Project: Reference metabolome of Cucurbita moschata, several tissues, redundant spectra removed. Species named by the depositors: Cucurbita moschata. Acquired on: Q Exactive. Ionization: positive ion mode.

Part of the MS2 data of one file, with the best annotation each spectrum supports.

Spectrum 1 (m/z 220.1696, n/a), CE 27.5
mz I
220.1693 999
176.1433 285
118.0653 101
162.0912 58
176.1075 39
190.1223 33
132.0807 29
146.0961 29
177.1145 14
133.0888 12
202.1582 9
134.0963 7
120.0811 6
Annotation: Likely formula C14H21NO ([M+H]+, ion C14H22NO+).
Possible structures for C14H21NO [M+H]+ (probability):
- 4-(4-butylphenyl)morpholine, CCCCc1ccc(N2CCOCC2)cc1 (0.14)
- 4-[4-(2-methylpropyl)phenyl]morpholine, CC(C)Cc1ccc(N2CCOCC2)cc1 (0.05)
- 4-[3-(2-methylpropyl)phenyl]morpholine, CC(C)Cc1cccc(N2CCOCC2)c1 (0.04)
- other (0.77)
Peak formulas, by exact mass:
- 118.0653 C8H8N+
- 132.0807 C9H10N+ (loss of C5H12O)
- 146.0961 C10H12N+ (loss of C4H10O)
- 162.0912 C10H12NO+ (loss of C4H10)
- 176.1075 C11H14NO+ (loss of C3H8)
- 176.1433 C12H18N+ (loss of C2H4O)
- 190.1223 C12H16NO+ (loss of C2H6)
- 220.1693 precursor

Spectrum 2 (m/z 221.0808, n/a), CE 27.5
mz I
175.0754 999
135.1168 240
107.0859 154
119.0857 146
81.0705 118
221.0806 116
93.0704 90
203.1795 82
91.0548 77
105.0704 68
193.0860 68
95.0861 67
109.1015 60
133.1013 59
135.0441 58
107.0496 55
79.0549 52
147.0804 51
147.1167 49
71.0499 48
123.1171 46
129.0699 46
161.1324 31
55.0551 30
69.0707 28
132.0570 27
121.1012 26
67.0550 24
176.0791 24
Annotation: Composition C12H13O4+; not identified further.
Peak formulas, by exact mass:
- 71.0499 C4H7O+
- 79.0549 C6H7+
- 81.0705 C6H9+
- 91.0548 C7H7+
- 93.0704 C7H9+
- 105.0704 C8H9+
- 107.0496 C7H7O+
- 107.0859 C8H11+
- 119.0857 C9H11+
- 129.0699 C10H9+ (loss of C2H4O4)
- 133.1013 C10H13+ (loss of C2O4)
- 135.0441 C8H7O2+ (loss of C4H6O2)
- 147.0804 C10H11O+ (loss of C2H2O3)
- 175.0754 C11H11O2+ (loss of CH2O2)
- 193.0860 C11H13O3+ (loss of CO)
- 221.0806 precursor

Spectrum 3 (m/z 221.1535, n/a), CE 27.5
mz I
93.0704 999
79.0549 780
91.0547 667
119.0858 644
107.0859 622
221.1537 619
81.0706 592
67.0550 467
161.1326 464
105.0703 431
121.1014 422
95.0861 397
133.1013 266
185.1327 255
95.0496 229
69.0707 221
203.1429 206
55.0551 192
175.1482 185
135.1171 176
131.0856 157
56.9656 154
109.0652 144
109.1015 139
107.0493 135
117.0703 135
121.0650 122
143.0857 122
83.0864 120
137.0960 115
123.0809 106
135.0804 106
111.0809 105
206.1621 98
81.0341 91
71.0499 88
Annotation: Composition C14H21O2+; not identified further.
Peak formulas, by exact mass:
- 55.0551 C4H7+
- 67.0550 C5H7+
- 69.0707 C5H9+
- 71.0499 C4H7O+
- 79.0549 C6H7+
- 81.0341 C5H5O+
- 81.0706 C6H9+
- 83.0864 C6H11+
- 91.0547 C7H7+
- 93.0704 C7H9+
- 95.0496 C6H7O+
- 95.0861 C7H11+
- 105.0703 C8H9+
- 107.0493 C7H7O+
- 107.0859 C8H11+
- 109.0652 C7H9O+
- 109.1015 C8H13+
- 111.0809 C7H11O+
- 117.0703 C9H9+
- 119.0858 C9H11+
- 121.0650 C8H9O+
- 121.1014 C9H13+
- 123.0809 C8H11O+ (loss of C6H10O)
- 131.0856 C10H11+ (loss of C4H10O2)
- 133.1013 C10H13+ (loss of C4H8O2)
- 135.0804 C9H11O+ (loss of C5H10O)
- 135.1171 C10H15+ (loss of C4H6O2)
- 137.0960 C9H13O+ (loss of C5H8O)
- 143.0857 C11H11+ (loss of C3H10O2)
- 161.1326 C12H17+ (loss of C2H4O2)
- 175.1482 C13H19+ (loss of CH2O2)
- 185.1327 C14H17+ (loss of 2 H2O)
- 203.1429 C14H19O+ (loss of H2O)
- 221.1537 precursor

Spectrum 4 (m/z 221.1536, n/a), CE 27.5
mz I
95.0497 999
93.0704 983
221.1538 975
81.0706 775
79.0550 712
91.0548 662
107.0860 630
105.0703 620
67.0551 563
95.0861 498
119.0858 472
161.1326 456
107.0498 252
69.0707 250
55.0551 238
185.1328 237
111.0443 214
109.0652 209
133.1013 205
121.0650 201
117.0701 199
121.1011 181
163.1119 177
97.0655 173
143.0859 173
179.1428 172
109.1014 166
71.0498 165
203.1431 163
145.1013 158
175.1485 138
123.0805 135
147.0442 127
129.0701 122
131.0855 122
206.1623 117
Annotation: Composition C14H21O2+; not identified further.
Peak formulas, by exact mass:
- 55.0551 C4H7+
- 67.0551 C5H7+
- 69.0707 C5H9+
- 71.0498 C4H7O+
- 79.0550 C6H7+
- 81.0706 C6H9+
- 91.0548 C7H7+
- 93.0704 C7H9+
- 95.0497 C6H7O+
- 95.0861 C7H11+
- 97.0655 C6H9O+
- 105.0703 C8H9+
- 107.0498 C7H7O+
- 107.0860 C8H11+
- 109.0652 C7H9O+
- 109.1014 C8H13+
- 111.0443 C6H7O2+
- 117.0701 C9H9+
- 119.0858 C9H11+
- 121.0650 C8H9O+
- 121.1011 C9H13+
- 123.0805 C8H11O+ (loss of C6H10O)
- 131.0855 C10H11+ (loss of C4H10O2)
- 133.1013 C10H13+ (loss of C4H8O2)
- 143.0859 C11H11+ (loss of C3H10O2)
- 145.1013 C11H13+ (loss of C3H8O2)
- 161.1326 C12H17+ (loss of C2H4O2)
- 163.1119 C11H15O+ (loss of C3H6O)
- 175.1485 C13H19+ (loss of CH2O2)
- 179.1428 C12H19O+ (loss of C2H2O)
- 185.1328 C14H17+ (loss of 2 H2O)
- 203.1431 C14H19O+ (loss of H2O)
- 221.1538 precursor

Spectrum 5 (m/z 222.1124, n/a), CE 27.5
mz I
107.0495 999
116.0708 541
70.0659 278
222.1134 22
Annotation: Likely formula C12H15NO3 ([M+H]+, ion C12H16NO3+).
Peak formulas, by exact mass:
- 70.0659 C4H8N+
- 107.0495 C7H7O+
- 116.0708 C5H10NO2+
- 222.1134 precursor

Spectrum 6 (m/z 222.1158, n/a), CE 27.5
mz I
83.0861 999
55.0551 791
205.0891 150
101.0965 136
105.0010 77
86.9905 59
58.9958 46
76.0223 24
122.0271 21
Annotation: Composition C9H20NO3S+; not identified further.
Peak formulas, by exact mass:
- 55.0551 C4H7+
- 58.9958 C2H3S+
- 83.0861 C6H11+
- 86.9905 C3H3OS+
- 101.0965 C6H13O+
- 105.0010 C3H5O2S+
- 205.0891 C9H17O3S+ (loss of NH3)

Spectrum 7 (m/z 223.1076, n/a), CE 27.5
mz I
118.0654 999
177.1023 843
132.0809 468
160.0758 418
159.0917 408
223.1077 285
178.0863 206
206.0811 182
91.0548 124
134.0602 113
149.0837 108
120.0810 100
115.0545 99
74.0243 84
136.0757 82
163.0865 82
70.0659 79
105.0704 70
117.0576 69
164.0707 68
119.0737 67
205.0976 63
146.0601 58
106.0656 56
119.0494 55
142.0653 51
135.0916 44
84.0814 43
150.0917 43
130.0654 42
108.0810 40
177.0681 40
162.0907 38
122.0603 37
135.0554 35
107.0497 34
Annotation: Likely formula C11H14N2O3 ([M+H]+, ion C11H15N2O3+).
Peak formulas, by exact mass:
- 70.0659 C4H8N+
- 74.0243 C2H4NO2+
- 84.0814 C5H10N+
- 91.0548 C7H7+
- 105.0704 C8H9+
- 106.0656 C7H8N+
- 108.0810 C7H10N+
- 115.0545 C9H7+
- 118.0654 C8H8N+
- 119.0494 C8H7O+
- 120.0810 C8H10N+
- 130.0654 C9H8N+ (loss of C2H7NO3)
- 132.0809 C9H10N+ (loss of C2H5NO3)
- 134.0602 C8H8NO+ (loss of C3H7NO2)
- 135.0916 C8H11N2+ (loss of C3H4O3)
- 136.0757 C8H10NO+ (loss of C3H5NO2)
- 142.0653 C10H8N+ (loss of CH7NO3)
- 146.0601 C9H8NO+ (loss of C2H7NO2)
- 149.0837 C9H11NO+•
- 150.0917 C9H12NO+ (loss of C2H3NO2)
- 159.0917 C10H11N2+ (loss of CH2O2 + H2O)
- 160.0758 C10H10NO+ (loss of CH5NO2)
- 163.0865 C9H11N2O+ (loss of C2H4O2)
- 164.0707 C9H10NO2+ (loss of C2H5NO)
- 177.1023 C10H13N2O+ (loss of CH2O2)
- 178.0863 C10H12NO2+ (loss of CH3NO)
- 205.0976 C11H13N2O2+ (loss of H2O)
- 206.0811 C11H12NO3+ (loss of NH3)
- 223.1077 precursor

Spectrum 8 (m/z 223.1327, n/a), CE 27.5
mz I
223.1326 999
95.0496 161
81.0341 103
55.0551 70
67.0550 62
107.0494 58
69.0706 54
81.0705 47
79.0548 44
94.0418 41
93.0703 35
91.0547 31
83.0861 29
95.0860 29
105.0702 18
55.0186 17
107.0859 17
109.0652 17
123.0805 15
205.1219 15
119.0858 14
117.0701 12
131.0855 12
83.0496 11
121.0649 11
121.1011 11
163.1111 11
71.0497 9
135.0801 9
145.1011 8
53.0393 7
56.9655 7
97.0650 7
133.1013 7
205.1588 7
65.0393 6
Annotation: Composition C13H19O3+; not identified further.
Peak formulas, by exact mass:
- 53.0393 C4H5+
- 55.0186 C3H3O+
- 55.0551 C4H7+
- 67.0550 C5H7+
- 69.0706 C5H9+
- 71.0497 C4H7O+
- 79.0548 C6H7+
- 81.0341 C5H5O+
- 81.0705 C6H9+
- 83.0496 C5H7O+
- 83.0861 C6H11+
- 91.0547 C7H7+
- 93.0703 C7H9+
- 94.0418 C6H6O+•
- 95.0496 C6H7O+
- 95.0860 C7H11+
- 97.0650 C6H9O+
- 105.0702 C8H9+
- 107.0494 C7H7O+
- 107.0859 C8H11+
- 109.0652 C7H9O+
- 117.0701 C9H9+
- 119.0858 C9H11+
- 121.0649 C8H9O+
- 121.1011 C9H13+
- 123.0805 C8H11O+
- 131.0855 C10H11+ (loss of C3H8O3)
- 133.1013 C10H13+ (loss of C3H6O3)
- 135.0801 C9H11O+ (loss of C4H8O2)
- 145.1011 C11H13+ (loss of C2H6O3)
- 205.1219 C13H17O2+ (loss of H2O)
- 223.1326 precursor

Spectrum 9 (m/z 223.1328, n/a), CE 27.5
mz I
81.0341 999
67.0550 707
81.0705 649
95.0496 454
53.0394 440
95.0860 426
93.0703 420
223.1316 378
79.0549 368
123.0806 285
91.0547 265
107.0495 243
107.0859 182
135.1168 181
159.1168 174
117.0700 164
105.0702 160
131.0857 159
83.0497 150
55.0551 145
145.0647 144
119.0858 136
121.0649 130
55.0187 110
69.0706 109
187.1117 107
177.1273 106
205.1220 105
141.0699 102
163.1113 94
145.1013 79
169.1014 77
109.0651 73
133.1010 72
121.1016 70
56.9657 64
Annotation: Composition C13H19O3+; not identified further.
Peak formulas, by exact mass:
- 53.0394 C4H5+
- 55.0187 C3H3O+
- 55.0551 C4H7+
- 67.0550 C5H7+
- 69.0706 C5H9+
- 79.0549 C6H7+
- 81.0341 C5H5O+
- 81.0705 C6H9+
- 83.0497 C5H7O+
- 91.0547 C7H7+
- 93.0703 C7H9+
- 95.0496 C6H7O+
- 95.0860 C7H11+
- 105.0702 C8H9+
- 107.0495 C7H7O+
- 107.0859 C8H11+
- 109.0651 C7H9O+
- 117.0700 C9H9+
- 119.0858 C9H11+
- 121.0649 C8H9O+
- 121.1016 C9H13+
- 123.0806 C8H11O+
- 131.0857 C10H11+ (loss of C3H8O3)
- 133.1010 C10H13+ (loss of C3H6O3)
- 135.1168 C10H15+ (loss of C3H4O3)
- 141.0699 C11H9+ (loss of C2H10O3)
- 145.0647 C10H9O+ (loss of C3H10O2)
- 145.1013 C11H13+ (loss of C2H6O3)
- 159.1168 C12H15+ (loss of CH2O2 + H2O)
- 163.1113 C11H15O+ (loss of C2H4O2)
- 169.1014 C13H13+ (loss of 3 H2O)
- 177.1273 C12H17O+ (loss of CH2O2)
- 187.1117 C13H15O+ (loss of 2 H2O)
- 205.1220 C13H17O2+ (loss of H2O)
- 223.1316 precursor

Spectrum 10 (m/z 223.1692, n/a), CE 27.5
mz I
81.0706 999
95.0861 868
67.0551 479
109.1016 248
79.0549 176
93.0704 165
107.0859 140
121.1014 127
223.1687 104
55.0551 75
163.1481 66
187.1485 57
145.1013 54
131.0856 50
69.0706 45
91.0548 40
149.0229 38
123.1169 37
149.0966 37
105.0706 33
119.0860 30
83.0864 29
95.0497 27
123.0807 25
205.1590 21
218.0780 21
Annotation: Composition C14H23O2+; not identified further.
Peak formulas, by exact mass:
- 55.0551 C4H7+
- 67.0551 C5H7+
- 69.0706 C5H9+
- 79.0549 C6H7+
- 81.0706 C6H9+
- 91.0548 C7H7+
- 93.0704 C7H9+
- 95.0861 C7H11+
- 107.0859 C8H11+
- 109.1016 C8H13+
- 121.1014 C9H13+
- 145.1013 C11H13+ (loss of C3H10O2)
- 163.1481 C12H19+ (loss of C2H4O2)
- 187.1485 C14H19+ (loss of 2 H2O)
- 223.1687 precursor

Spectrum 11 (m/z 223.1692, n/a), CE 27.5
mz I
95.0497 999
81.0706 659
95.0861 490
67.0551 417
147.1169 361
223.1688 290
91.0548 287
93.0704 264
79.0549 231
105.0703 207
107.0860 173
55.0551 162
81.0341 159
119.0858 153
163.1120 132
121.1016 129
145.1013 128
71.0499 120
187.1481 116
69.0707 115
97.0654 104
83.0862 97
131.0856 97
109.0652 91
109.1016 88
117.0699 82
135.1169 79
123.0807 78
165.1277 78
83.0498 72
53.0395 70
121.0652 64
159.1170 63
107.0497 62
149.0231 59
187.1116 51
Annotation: Composition C14H23O2+; not identified further.
Peak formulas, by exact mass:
- 53.0395 C4H5+
- 55.0551 C4H7+
- 67.0551 C5H7+
- 69.0707 C5H9+
- 71.0499 C4H7O+
- 79.0549 C6H7+
- 81.0341 C5H5O+
- 81.0706 C6H9+
- 83.0498 C5H7O+
- 83.0862 C6H11+
- 91.0548 C7H7+
- 93.0704 C7H9+
- 95.0497 C6H7O+
- 95.0861 C7H11+
- 97.0654 C6H9O+
- 105.0703 C8H9+
- 107.0497 C7H7O+
- 107.0860 C8H11+
- 109.0652 C7H9O+
- 109.1016 C8H13+
- 117.0699 C9H9+
- 119.0858 C9H11+
- 121.0652 C8H9O+
- 121.1016 C9H13+
- 123.0807 C8H11O+
- 135.1169 C10H15+ (loss of C4H8O2)
- 145.1013 C11H13+ (loss of C3H10O2)
- 147.1169 C11H15+ (loss of C3H8O2)
- 159.1170 C12H15+ (loss of C2H8O2)
- 163.1120 C11H15O+ (loss of C3H8O)
- 165.1277 C11H17O+ (loss of C3H6O)
- 187.1481 C14H19+ (loss of 2 H2O)
- 223.1688 precursor

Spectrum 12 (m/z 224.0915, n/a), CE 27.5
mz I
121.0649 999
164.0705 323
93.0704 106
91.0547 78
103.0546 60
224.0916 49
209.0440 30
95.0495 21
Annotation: Composition C11H14NO4+; not identified further. Class: Phenols.
Peak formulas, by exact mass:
- 91.0547 C7H7+
- 93.0704 C7H9+
- 103.0546 C8H7+
- 121.0649 C8H9O+
- 164.0705 C9H10NO2+ (loss of C2H4O2)
- 224.0916 precursor

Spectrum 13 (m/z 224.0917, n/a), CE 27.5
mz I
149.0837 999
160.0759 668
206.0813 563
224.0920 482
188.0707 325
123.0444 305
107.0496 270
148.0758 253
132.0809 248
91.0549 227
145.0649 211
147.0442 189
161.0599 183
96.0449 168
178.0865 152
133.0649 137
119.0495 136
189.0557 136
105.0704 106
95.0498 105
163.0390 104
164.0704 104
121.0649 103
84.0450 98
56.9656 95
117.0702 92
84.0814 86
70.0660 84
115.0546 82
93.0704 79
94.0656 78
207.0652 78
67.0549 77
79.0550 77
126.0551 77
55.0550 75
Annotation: Composition C11H14NO4+; not identified further.
Peak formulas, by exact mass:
- 55.0550 C4H7+
- 67.0549 C5H7+
- 70.0660 C4H8N+
- 79.0550 C6H7+
- 84.0450 C4H6NO+
- 84.0814 C5H10N+
- 91.0549 C7H7+
- 93.0704 C7H9+
- 94.0656 C6H8N+
- 95.0498 C6H7O+
- 96.0449 C5H6NO+
- 105.0704 C8H9+
- 107.0496 C7H7O+
- 115.0546 C9H7+
- 117.0702 C9H9+
- 119.0495 C8H7O+
- 121.0649 C8H9O+
- 123.0444 C7H7O2+
- 126.0551 C6H8NO2+ (loss of C5H6O2)
- 132.0809 C9H10N+ (loss of C2H4O4)
- 133.0649 C9H9O+ (loss of C2H5NO3)
- 145.0649 C10H9O+ (loss of CH5NO3)
- 147.0442 C9H7O2+ (loss of C2H7NO2)
- 148.0758 C9H10NO+ (loss of C2H4O3)
- 149.0837 C9H11NO+•
- 160.0759 C10H10NO+ (loss of CH2O2 + H2O)
- 161.0599 C10H9O2+ (loss of CH5NO2)
- 163.0390 C9H7O3+ (loss of C2H7NO)
- 164.0704 C9H10NO2+ (loss of C2H4O2)
- 178.0865 C10H12NO2+ (loss of CH2O2)
- 188.0707 C11H10NO2+ (loss of 2 H2O)
- 189.0557 C11H9O3+ (loss of H2O + NH3)
- 206.0813 C11H12NO3+ (loss of H2O)
- 207.0652 C11H11O4+ (loss of NH3)
- 224.0920 precursor

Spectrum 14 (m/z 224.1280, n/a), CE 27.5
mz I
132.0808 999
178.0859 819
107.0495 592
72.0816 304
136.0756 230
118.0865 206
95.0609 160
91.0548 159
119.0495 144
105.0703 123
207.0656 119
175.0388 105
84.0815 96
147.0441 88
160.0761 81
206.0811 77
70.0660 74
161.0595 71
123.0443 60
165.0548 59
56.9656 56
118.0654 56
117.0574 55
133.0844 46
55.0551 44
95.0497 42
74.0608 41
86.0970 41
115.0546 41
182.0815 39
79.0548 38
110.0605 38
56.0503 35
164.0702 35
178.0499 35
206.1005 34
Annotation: Composition C12H18NO3+; not identified further.
Peak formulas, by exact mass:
- 55.0551 C4H7+
- 70.0660 C4H8N+
- 72.0816 C4H10N+
- 74.0608 C3H8NO+
- 84.0815 C5H10N+
- 86.0970 C5H12N+
- 91.0548 C7H7+
- 95.0497 C6H7O+
- 105.0703 C8H9+
- 107.0495 C7H7O+
- 115.0546 C9H7+
- 118.0654 C8H8N+
- 118.0865 C5H12NO2+
- 119.0495 C8H7O+
- 123.0443 C7H7O2+
- 132.0808 C9H10N+ (loss of C3H8O3)
- 136.0756 C8H10NO+ (loss of C4H8O2)
- 147.0441 C9H7O2+ (loss of C3H11NO)
- 160.0761 C10H10NO+ (loss of C2H8O2)
- 161.0595 C10H9O2+ (loss of C2H9NO)
- 165.0548 C9H9O3+ (loss of C3H9N)
- 178.0859 C10H12NO2+ (loss of C2H6O)

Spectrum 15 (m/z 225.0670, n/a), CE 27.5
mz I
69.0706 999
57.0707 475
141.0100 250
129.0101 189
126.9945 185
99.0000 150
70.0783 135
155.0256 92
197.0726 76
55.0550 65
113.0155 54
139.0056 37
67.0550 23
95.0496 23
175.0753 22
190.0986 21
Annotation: Unassigned.

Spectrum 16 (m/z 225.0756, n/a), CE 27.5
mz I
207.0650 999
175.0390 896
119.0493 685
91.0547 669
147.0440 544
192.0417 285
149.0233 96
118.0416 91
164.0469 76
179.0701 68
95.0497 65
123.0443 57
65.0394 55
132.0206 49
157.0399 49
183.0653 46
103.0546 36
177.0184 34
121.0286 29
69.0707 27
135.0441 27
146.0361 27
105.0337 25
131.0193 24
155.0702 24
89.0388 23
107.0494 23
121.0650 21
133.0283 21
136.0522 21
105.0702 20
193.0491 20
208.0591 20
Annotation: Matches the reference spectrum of Sinapic acid. Formula C11H12O5, ion [M+H]+, structure COc1cc(C=CC(=O)O)cc(OC)c1O. Belongs to Phenylpropanoids and polyketides / Cinnamic acids and derivatives.
Peak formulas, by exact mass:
- 65.0394 C5H5+
- 89.0388 C7H5+
- 91.0547 C7H7+ benzyl/tropylium
- 95.0497 C6H7O+
- 103.0546 C8H7+
- 105.0337 C7H5O+
- 107.0494 C7H7O+
- 119.0493 C8H7O+
- 121.0286 C7H5O2+
- 123.0443 C7H7O2+
- 133.0283 C8H5O2+ (loss of C3H8O3)
- 135.0441 C8H7O2+ (loss of C3H6O3)
- 147.0440 C9H7O2+ coumaroyl acylium
- 149.0233 C8H5O3+ (loss of C3H8O2)
- 175.0390 C10H7O3+ (loss of CH6O2)
- 177.0184 C9H5O4+ (loss of C2H8O)
- 179.0701 C10H11O3+ (loss of CH2O2)
- 183.0653 C9H11O4+ (loss of C2H2O)
- 192.0417 C10H8O4+•
- 207.0650 C11H11O4+ (loss of H2O)

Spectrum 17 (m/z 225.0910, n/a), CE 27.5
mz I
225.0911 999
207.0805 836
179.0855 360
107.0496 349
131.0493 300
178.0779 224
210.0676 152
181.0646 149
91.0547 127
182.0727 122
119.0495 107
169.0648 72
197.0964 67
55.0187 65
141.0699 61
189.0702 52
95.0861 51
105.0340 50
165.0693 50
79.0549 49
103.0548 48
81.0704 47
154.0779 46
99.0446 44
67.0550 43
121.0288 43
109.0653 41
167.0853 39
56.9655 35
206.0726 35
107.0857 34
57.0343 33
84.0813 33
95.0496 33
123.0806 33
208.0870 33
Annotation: Composition C15H13O2+; not identified further.
Peak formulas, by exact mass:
- 55.0187 C3H3O+
- 67.0550 C5H7+
- 79.0549 C6H7+
- 91.0547 C7H7+
- 99.0446 C5H7O2+
- 103.0548 C8H7+
- 105.0340 C7H5O+
- 107.0496 C7H7O+
- 109.0653 C7H9O+
- 119.0495 C8H7O+
- 121.0288 C7H5O2+
- 131.0493 C9H7O+ (loss of C6H6O)
- 141.0699 C11H9+ (loss of C4H4O2)
- 167.0853 C13H11+ (loss of C2H2O2)
- 169.0648 C12H9O+ (loss of C3H4O)
- 178.0779 C14H10+•
- 179.0855 C14H11+ (loss of CH2O2)
- 181.0646 C13H9O+ (loss of C2H4O)
- 182.0727 C13H10O+•
- 189.0702 C15H9+ (loss of 2 H2O)
- 197.0964 C14H13O+ (loss of CO)
- 207.0805 C15H11O+ (loss of H2O)
- 210.0676 C14H10O2+•
- 225.0911 precursor

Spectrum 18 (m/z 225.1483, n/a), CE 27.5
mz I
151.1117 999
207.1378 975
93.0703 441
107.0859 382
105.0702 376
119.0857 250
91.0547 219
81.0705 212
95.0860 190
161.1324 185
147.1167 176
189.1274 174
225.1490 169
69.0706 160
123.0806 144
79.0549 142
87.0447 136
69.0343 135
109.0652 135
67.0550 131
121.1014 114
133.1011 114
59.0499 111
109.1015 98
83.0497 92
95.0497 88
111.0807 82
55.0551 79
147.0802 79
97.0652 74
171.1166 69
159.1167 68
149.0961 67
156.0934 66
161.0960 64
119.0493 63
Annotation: Likely formula C13H20O3 ([M+H]+, ion C13H21O3+).
Peak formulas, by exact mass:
- 55.0551 C4H7+
- 59.0499 C3H7O+
- 67.0550 C5H7+
- 69.0343 C4H5O+
- 69.0706 C5H9+
- 79.0549 C6H7+
- 81.0705 C6H9+
- 83.0497 C5H7O+
- 87.0447 C4H7O2+
- 91.0547 C7H7+
- 93.0703 C7H9+
- 95.0497 C6H7O+
- 95.0860 C7H11+
- 97.0652 C6H9O+
- 105.0702 C8H9+
- 107.0859 C8H11+
- 109.0652 C7H9O+
- 109.1015 C8H13+
- 111.0807 C7H11O+
- 119.0493 C8H7O+
- 119.0857 C9H11+
- 121.1014 C9H13+
- 123.0806 C8H11O+
- 133.1011 C10H13+ (loss of C3H8O3)
- 147.0802 C10H11O+ (loss of C3H10O2)
- 147.1167 C11H15+ (loss of C2H6O3)
- 149.0961 C10H13O+ (loss of C3H8O2)
- 151.1117 C10H15O+ (loss of C3H6O2)
- 159.1167 C12H15+ (loss of CH6O3)
- 161.0960 C11H13O+ (loss of C2H8O2)
- 161.1324 C12H17+ (loss of CH2O2 + H2O)
- 171.1166 C13H15+ (loss of 3 H2O)
- 189.1274 C13H17O+ (loss of 2 H2O)
- 207.1378 C13H19O2+ (loss of H2O)
- 225.1490 precursor
